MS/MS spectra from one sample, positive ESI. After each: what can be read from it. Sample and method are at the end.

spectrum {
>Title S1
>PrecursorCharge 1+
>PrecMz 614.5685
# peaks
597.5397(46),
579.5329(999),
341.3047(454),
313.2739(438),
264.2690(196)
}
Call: Lipid: DG 16:0_18:0 (C37H72O5, [M+NH4]+). tR 8.3 min.
Peak formulas, by exact mass: m/z 579.5329 C37H71O4+ loss of H2O + NH3; m/z 341.3047 C21H41O3+; m/z 313.2739 C19H37O3+; m/z 264.2690 C18H34N+

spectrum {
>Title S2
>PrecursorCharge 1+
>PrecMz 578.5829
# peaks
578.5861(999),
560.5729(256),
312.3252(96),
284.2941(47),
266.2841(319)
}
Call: The ion is C38H76NO2+. Confidence 1.00. tR 8.1 min.
Peak formulas, by exact mass: m/z 578.5861 C38H76NO2+ (precursor); m/z 560.5729 C38H74NO+ loss of H2O; m/z 312.3252 C20H42NO+; m/z 284.2941 C18H38NO+; m/z 266.2841 C18H36N+

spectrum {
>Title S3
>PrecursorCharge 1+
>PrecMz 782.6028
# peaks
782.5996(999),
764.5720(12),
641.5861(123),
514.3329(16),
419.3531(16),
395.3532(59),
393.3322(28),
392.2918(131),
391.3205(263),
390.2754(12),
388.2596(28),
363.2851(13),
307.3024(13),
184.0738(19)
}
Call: The ion is C45H85NO7P+. Confidence 0.99. tR 8.0 min.
Peak formulas, by exact mass: m/z 782.5996 C45H85NO7P+ (precursor); m/z 641.5861 C43H77O3+ loss of C2H8NO4P; m/z 419.3531 C27H47O3+; m/z 395.3532 C25H47O3+; m/z 392.2918 C20H43NO4P+; m/z 391.3205 C25H43O3+; m/z 390.2754 C20H41NO4P+; m/z 388.2596 C20H39NO4P+; m/z 184.0738 C5H15NO4P+

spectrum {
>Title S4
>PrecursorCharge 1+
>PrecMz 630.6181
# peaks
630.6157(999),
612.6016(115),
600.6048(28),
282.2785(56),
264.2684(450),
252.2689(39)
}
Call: The ion is C42H80NO2+. Confidence 1.00. tR 7.9 min.
Peak formulas, by exact mass: m/z 630.6157 C42H80NO2+ (precursor); m/z 600.6048 C41H78NO+ loss of CH2O; m/z 282.2785 C18H36NO+; m/z 264.2684 C18H34N+; m/z 252.2689 C17H34N+

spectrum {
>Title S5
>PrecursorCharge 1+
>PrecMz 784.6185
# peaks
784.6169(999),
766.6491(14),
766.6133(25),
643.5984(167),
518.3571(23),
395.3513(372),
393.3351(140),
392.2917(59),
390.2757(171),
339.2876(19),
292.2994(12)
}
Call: Likely formula C45H86NO7P ([M+H]+, ion C45H87NO7P+). Confidence 0.99. tR 8.3 min.
Peak formulas, by exact mass: m/z 784.6169 C45H87NO7P+ (precursor); m/z 766.6133 C45H85NO6P+ loss of H2O; m/z 643.5984 C43H79O3+ loss of C2H8NO4P; m/z 518.3571 C27H53NO6P+; m/z 395.3513 C25H47O3+; m/z 393.3351 C25H45O3+; m/z 392.2917 C20H43NO4P+; m/z 390.2757 C20H41NO4P+; m/z 339.2876 C21H39O3+

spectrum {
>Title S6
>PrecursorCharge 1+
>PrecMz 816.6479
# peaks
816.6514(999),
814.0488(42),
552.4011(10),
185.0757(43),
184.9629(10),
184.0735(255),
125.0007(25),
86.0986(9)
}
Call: Lipid: PC 38:1 (C46H90NO8P, [M+H]+). tR 8.0 min.
Peak formulas, by exact mass: m/z 816.6514 C46H91NO8P+ (precursor); m/z 552.4011 C28H59NO7P+; m/z 184.0735 C5H15NO4P+; m/z 125.0007 C2H6O4P+

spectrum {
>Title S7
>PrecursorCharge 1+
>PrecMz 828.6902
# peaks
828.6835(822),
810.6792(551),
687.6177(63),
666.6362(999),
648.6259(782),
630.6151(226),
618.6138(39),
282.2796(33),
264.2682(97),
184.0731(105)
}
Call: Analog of HexCer 42:1;O4; mass difference -15.9949, -O. 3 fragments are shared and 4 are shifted. So [M+H]+ of C48H93NO9. Probably one oxygen fewer (a deoxy form); the site is not known. Treat the relationship as a lead only. tR 8.0 min.
Peak formulas, by exact mass: m/z 828.6835 C48H94NO9+ (precursor); m/z 810.6792 C48H92NO8+ loss of H2O; m/z 666.6362 C42H84NO4+ loss of C6H10O5; m/z 648.6259 C42H82NO3+ loss of C6H12O6; m/z 630.6151 C42H80NO2+ loss of C6H14O7; m/z 282.2796 C18H36NO+; m/z 264.2682 C18H34N+

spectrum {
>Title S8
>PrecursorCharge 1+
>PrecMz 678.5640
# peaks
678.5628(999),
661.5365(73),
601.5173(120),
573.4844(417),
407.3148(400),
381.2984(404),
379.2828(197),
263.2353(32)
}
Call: Tentative composition C41H76NO6+. tR 8.1 min.
Peak formulas, by exact mass: m/z 678.5628 C41H76NO6+ (precursor); m/z 661.5365 C41H73O6+ loss of NH3; m/z 601.5173 C39H69O4+ loss of C2H7NO2; m/z 573.4844 C37H65O4+ loss of C4H11NO2; m/z 407.3148 C25H43O4+; m/z 381.2984 C23H41O4+; m/z 379.2828 C23H39O4+; m/z 263.2353 C18H31O+

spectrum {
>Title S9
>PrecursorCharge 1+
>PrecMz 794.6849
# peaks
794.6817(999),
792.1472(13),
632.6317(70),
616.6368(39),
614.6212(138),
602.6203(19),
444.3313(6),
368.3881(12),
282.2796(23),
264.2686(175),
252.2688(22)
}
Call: Likely formula C48H93NO8 ([M+H-H2O]+, ion C48H92NO7+). Confidence 0.99. tR 8.3 min.
Peak formulas, by exact mass: m/z 794.6817 C48H92NO7+ (precursor); m/z 632.6317 C42H82NO2+ loss of C6H10O5; m/z 616.6368 C42H82NO+ loss of C6H10O6; m/z 614.6212 C42H80NO+ loss of C6H12O6; m/z 602.6203 C41H80NO+ loss of C7H12O6; m/z 368.3881 C24H50NO+; m/z 282.2796 C18H36NO+; m/z 264.2686 C18H34N+; m/z 252.2688 C17H34N+

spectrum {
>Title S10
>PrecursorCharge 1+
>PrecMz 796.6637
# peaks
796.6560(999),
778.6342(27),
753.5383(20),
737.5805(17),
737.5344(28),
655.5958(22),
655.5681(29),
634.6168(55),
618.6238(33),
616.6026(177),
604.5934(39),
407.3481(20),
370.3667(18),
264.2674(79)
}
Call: HexCer 18:1;O2/23:1, C47H89NO8, [M+H]+; hexosylceramide by its class-specific fragments. tR 8.0 min.
Peak formulas, by exact mass: m/z 778.6342 C47H86O8+•; m/z 634.6168 C41H80NO3+ loss of C6H10O5; m/z 616.6026 C41H78NO2+ loss of C6H12O6; m/z 604.5934 C44H76+•; m/z 370.3667 C23H48NO2+; m/z 264.2674 C18H34N+

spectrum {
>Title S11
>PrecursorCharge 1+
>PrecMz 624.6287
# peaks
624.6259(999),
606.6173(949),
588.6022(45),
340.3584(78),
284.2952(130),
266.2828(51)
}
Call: The ion is C40H82NO3+. Class: Sphingolipids. Confidence 1.00. tR 8.0 min.
Peak formulas, by exact mass: m/z 624.6259 C40H82NO3+ (precursor); m/z 606.6173 C40H80NO2+ loss of H2O; m/z 340.3584 C22H46NO+; m/z 284.2952 C18H38NO+; m/z 266.2828 C18H36N+

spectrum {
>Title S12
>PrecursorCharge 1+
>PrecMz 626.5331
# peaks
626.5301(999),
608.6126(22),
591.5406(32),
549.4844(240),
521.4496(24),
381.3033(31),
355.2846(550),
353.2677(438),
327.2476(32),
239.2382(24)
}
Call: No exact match. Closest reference: DG 32:1 ([M+NH4]+ 584.5249), shifted by +42.0106 (+C2H2O). (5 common, 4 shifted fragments) Likely C37H68O6, observed as [M+NH4]+. The formula is firmer than the structure. tR 7.9 min.
Peak formulas, by exact mass: m/z 549.4844 C35H65O4+ loss of C2H7NO2; m/z 355.2846 C21H39O4+; m/z 353.2677 C21H37O4+; m/z 239.2382 C16H31O+

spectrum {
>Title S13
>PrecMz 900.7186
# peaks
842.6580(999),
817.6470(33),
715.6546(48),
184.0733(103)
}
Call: Unassigned. tR 8.1 min.

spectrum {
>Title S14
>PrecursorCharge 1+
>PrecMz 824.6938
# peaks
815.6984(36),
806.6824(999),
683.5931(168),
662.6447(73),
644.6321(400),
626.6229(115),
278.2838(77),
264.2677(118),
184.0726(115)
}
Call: Lipid HexCer 43:2;O2 (C49H93NO8, [M+H]+); chains and positions are not fixed. Confidence 0.98. tR 8.0 min.
Peak formulas, by exact mass: m/z 806.6824 C49H92NO7+ loss of H2O; m/z 662.6447 C43H84NO3+ loss of C6H10O5; m/z 644.6321 C43H82NO2+ loss of C6H12O6; m/z 626.6229 C43H80NO+ loss of C6H14O7; m/z 278.2838 C19H36N+; m/z 264.2677 C18H34N+; m/z 184.0726 C9H12O4+•

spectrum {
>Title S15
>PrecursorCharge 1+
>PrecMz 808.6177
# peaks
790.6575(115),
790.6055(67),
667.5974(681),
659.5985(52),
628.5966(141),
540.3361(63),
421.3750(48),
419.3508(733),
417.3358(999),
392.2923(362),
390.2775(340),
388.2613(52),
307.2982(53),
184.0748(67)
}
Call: The ion is C47H87NO7P+. Confidence 0.94. tR 8.0 min.
Peak formulas, by exact mass: m/z 790.6055 C47H85NO6P+ loss of H2O; m/z 659.5985 C43H79O4+ loss of C4H8NO3P; m/z 419.3508 C27H47O3+; m/z 417.3358 C27H45O3+; m/z 307.2982 C21H39O+; m/z 184.0748 C12H10NO+

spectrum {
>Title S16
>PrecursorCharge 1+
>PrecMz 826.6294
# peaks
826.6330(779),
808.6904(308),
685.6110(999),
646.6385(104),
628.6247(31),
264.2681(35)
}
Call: Fragments are those of a phosphatidylethanolamine. Mass fits PE 42:3, C47H88NO8P, as [M+H]+. tR 8.1 min.
Peak formulas, by exact mass: m/z 826.6330 C47H89NO8P+ (precursor); m/z 685.6110 C45H81O4+ loss of C2H8NO4P

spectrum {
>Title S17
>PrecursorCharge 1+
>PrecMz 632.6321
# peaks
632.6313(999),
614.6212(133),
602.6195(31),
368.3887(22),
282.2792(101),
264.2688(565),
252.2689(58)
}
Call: The ion is C42H82NO2+. Confidence 1.00. tR 8.3 min.
Peak formulas, by exact mass: m/z 632.6313 C42H82NO2+ (precursor); m/z 614.6212 C42H80NO+ loss of H2O; m/z 602.6195 C41H80NO+ loss of CH2O; m/z 282.2792 C18H36NO+; m/z 264.2688 C18H34N+; m/z 252.2689 C17H34N+

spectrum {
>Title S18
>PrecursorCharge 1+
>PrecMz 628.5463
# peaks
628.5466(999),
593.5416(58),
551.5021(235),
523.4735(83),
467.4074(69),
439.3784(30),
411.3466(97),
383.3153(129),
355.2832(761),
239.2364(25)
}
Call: Likely formula C37H70O6 ([M+NH4]+, ion C37H74NO6+). Confidence 0.98. tR 8.3 min.
Peak formulas, by exact mass: m/z 628.5466 C37H74NO6+ (precursor); m/z 551.5021 C35H67O4+ loss of C2H7NO2; m/z 523.4735 C33H63O4+ loss of C4H11NO2; m/z 467.4074 C29H55O4+ loss of C8H19NO2; m/z 411.3466 C25H47O4+; m/z 383.3153 C23H43O4+; m/z 355.2832 C21H39O4+

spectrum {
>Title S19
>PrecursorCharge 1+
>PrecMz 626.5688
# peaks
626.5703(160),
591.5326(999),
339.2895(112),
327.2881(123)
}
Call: Likely formula C38H72O5 ([M+NH4]+, ion C38H76NO5+). Confidence 1.00. tR 8.2 min.
Peak formulas, by exact mass: m/z 626.5703 C38H76NO5+ (precursor); m/z 591.5326 C38H71O4+ loss of H2O + NH3; m/z 339.2895 C21H39O3+; m/z 327.2881 C20H39O3+

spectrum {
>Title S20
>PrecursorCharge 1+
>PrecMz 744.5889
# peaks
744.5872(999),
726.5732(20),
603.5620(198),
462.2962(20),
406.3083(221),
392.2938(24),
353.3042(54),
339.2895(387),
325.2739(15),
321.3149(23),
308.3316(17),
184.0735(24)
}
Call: The ion is C42H83NO7P+. Confidence 0.99. tR 8.0 min.
Peak formulas, by exact mass: m/z 744.5872 C42H83NO7P+ (precursor); m/z 462.2962 C23H45NO6P+; m/z 353.3042 C22H41O3+; m/z 339.2895 C21H39O3+; m/z 321.3149 C22H41O+; m/z 308.3316 C21H42N+; m/z 184.0735 C5H15NO4P+

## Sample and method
Organism or sample type: Mus musculus
Health: diabetic
Material: sciatic nerve
Enos background: +/+
Genotype: db/db
Title: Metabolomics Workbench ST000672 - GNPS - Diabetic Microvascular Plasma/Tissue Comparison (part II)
